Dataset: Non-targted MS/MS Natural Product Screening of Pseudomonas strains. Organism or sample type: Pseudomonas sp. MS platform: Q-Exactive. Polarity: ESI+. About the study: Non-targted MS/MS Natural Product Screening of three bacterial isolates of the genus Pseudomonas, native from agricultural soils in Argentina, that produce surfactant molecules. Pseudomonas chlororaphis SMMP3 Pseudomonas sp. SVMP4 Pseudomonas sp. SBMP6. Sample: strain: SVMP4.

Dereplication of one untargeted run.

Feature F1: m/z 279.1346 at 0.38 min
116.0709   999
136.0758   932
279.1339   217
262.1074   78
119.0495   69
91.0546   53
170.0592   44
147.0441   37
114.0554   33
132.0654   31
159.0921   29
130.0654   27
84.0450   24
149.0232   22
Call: C14H19N2O4+; most likely C14H18N2O4 as [M+H]+. No structure assigned. Likely class: Carboxylic acids and derivatives. Estimated probability 0.98.
Assigned peaks: m/z 279.1339 C14H19N2O4+ (precursor); m/z 262.1074 C14H16NO4+ loss of NH3; m/z 136.0758 C8H10NO+; m/z 119.0495 C8H7O+; m/z 116.0709 C5H10NO2+; m/z 91.0546 C7H7+
Candidates for C14H18N2O4 [M+H]+, with the chance of each: tyrosyl-proline, NC(Cc1ccc(O)cc1)C(=O)N1CCCC1C(=O)O 30%; none of these 70%

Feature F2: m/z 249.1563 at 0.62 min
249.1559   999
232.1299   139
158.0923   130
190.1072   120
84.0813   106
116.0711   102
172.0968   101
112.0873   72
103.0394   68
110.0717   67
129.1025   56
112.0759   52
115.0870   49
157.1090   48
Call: Tentative composition C9H21N4O4+. Likely class: Carboxylic acids and derivatives. Estimated probability 0.51.
Assigned peaks: m/z 249.1559 C9H21N4O4+ (precursor); m/z 232.1299 C9H18N3O4+ loss of NH3; m/z 190.1072 C8H16NO4+ loss of CH5N3; m/z 172.0968 C8H14NO3+ loss of CH7N3O; m/z 158.0923 C6H12N3O2+ loss of C3H9NO2; m/z 157.1090 C6H13N4O+ loss of C3H8O3; m/z 129.1025 C6H13N2O+; m/z 116.0711 C5H10NO2+; m/z 115.0870 C5H11N2O+; m/z 112.0873 C5H10N3+; m/z 112.0759 C6H10NO+; m/z 110.0717 C5H8N3+; m/z 103.0394 C4H7O3+; m/z 84.0813 C5H10N+

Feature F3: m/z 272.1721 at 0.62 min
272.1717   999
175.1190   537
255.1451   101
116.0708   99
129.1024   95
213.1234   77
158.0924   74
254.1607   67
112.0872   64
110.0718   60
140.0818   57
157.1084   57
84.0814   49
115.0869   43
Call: C11H22N5O3+; most likely C11H21N5O3 as [M+H]+. No structure assigned. Likely class: Carboxylic acids and derivatives. Estimated probability 0.93.
Assigned peaks: m/z 272.1717 C11H22N5O3+ (precursor); m/z 255.1451 C11H19N4O3+ loss of NH3; m/z 254.1607 C11H20N5O2+ loss of H2O; m/z 213.1234 C10H17N2O3+ loss of CH5N3; m/z 175.1190 C6H15N4O2+ loss of C5H7NO; m/z 158.0924 C6H12N3O2+; m/z 157.1084 C6H13N4O+; m/z 140.0818 C6H10N3O+; m/z 129.1024 C6H13N2O+; m/z 116.0708 C5H10NO2+; m/z 115.0869 C5H11N2O+; m/z 112.0872 C5H10N3+; m/z 110.0718 C5H8N3+; m/z 84.0814 C5H10N+
Candidates for C11H21N5O3 [M+H]+, with the chance of each: NC(N)=NCCCC(N)C(=O)N1CCCC1C(=O)O 45%; none of these 55%

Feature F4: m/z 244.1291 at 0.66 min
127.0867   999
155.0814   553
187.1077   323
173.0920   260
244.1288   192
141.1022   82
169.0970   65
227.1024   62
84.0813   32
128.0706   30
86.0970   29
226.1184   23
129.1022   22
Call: The ion is C10H18N3O4+. Likely class: Polypeptides. Estimated probability 1.00.
Assigned peaks: m/z 244.1288 C10H18N3O4+ (precursor); m/z 227.1024 C10H15N2O4+ loss of NH3; m/z 187.1077 C8H15N2O3+ loss of C2H3NO; m/z 173.0920 C7H13N2O3+ loss of C3H5NO; m/z 169.0970 C8H13N2O2+ loss of C2H5NO2; m/z 155.0814 C7H11N2O2+ loss of C3H7NO2; m/z 141.1022 C7H13N2O+; m/z 127.0867 C6H11N2O+

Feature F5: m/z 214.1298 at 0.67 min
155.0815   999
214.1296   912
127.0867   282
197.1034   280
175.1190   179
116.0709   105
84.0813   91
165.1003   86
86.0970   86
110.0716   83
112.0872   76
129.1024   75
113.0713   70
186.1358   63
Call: The ion is C8H16N5O2+. Likely class: Carboxylic acids and derivatives. Estimated probability 1.00.
Assigned peaks: m/z 214.1296 C8H16N5O2+ (precursor); m/z 197.1034 C8H13N4O2+ loss of NH3; m/z 186.1358 C7H16N5O+ loss of CO; m/z 175.1190 C6H15N4O2+ loss of C2HN; m/z 155.0815 C7H11N2O2+ loss of CH5N3; m/z 129.1024 C6H13N2O+ loss of C2H3N3O; m/z 127.0867 C6H11N2O+ loss of C2H5N3O; m/z 116.0709 C5H10NO2+ loss of C3H6N4; m/z 113.0713 C5H9N2O+; m/z 112.0872 C5H10N3+; m/z 110.0716 C5H8N3+; m/z 86.0970 C5H12N+; m/z 84.0813 C5H10N+

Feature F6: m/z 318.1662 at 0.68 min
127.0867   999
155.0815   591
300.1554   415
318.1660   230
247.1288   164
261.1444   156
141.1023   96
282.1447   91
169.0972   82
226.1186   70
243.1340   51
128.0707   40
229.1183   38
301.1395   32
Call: The ion is C13H24N3O6+. Estimated probability 0.99.
Assigned peaks: m/z 318.1660 C13H24N3O6+ (precursor); m/z 300.1554 C13H22N3O5+ loss of H2O; m/z 282.1447 C13H20N3O4+ loss of 2 H2O; m/z 261.1444 C11H21N2O5+ loss of C2H3NO; m/z 247.1288 C10H19N2O5+ loss of C3H5NO; m/z 243.1340 C11H19N2O4+ loss of C2H5NO2; m/z 226.1186 C10H16N3O3+ loss of C3H8O3; m/z 169.0972 C8H13N2O2+; m/z 155.0815 C7H11N2O2+; m/z 141.1023 C7H13N2O+; m/z 128.0707 C6H10NO2+; m/z 127.0867 C6H11N2O+

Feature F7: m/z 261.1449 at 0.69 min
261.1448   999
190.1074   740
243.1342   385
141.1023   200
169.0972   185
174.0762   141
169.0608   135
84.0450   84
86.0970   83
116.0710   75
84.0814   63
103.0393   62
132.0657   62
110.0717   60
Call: Tentative composition C11H21N2O5+. Estimated probability 0.77.
Assigned peaks: m/z 261.1448 C11H21N2O5+ (precursor); m/z 243.1342 C11H19N2O4+ loss of H2O; m/z 190.1074 C8H16NO4+ loss of C3H5NO; m/z 174.0762 C7H12NO4+ loss of C4H9NO; m/z 169.0972 C8H13N2O2+ loss of C3H8O3; m/z 141.1023 C7H13N2O+; m/z 132.0657 C5H10NO3+; m/z 116.0710 C5H10NO2+; m/z 103.0393 C4H7O3+; m/z 86.0970 C5H12N+; m/z 84.0814 C5H10N+; m/z 84.0450 C4H6NO+

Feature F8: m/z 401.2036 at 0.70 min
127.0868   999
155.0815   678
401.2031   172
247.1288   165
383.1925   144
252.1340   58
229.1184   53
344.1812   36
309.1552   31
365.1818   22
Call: C17H29N4O7+; most likely C17H28N4O7 as [M+H]+. No structure assigned. Likely class: Polypeptides. Estimated probability 0.99.
Assigned peaks: m/z 401.2031 C17H29N4O7+ (precursor); m/z 383.1925 C17H27N4O6+ loss of H2O; m/z 252.1340 C12H18N3O3+; m/z 247.1288 C10H19N2O5+; m/z 229.1184 C10H17N2O4+; m/z 155.0815 C7H11N2O2+; m/z 127.0868 C6H11N2O+
Candidates for C17H28N4O7 [M+H]+, with the chance of each: NCC(=O)N1CCCC1C(=O)N1CCCC1C(=O)NCC(=O)OCC(O)CO (in silico) 12%; none of these 88%
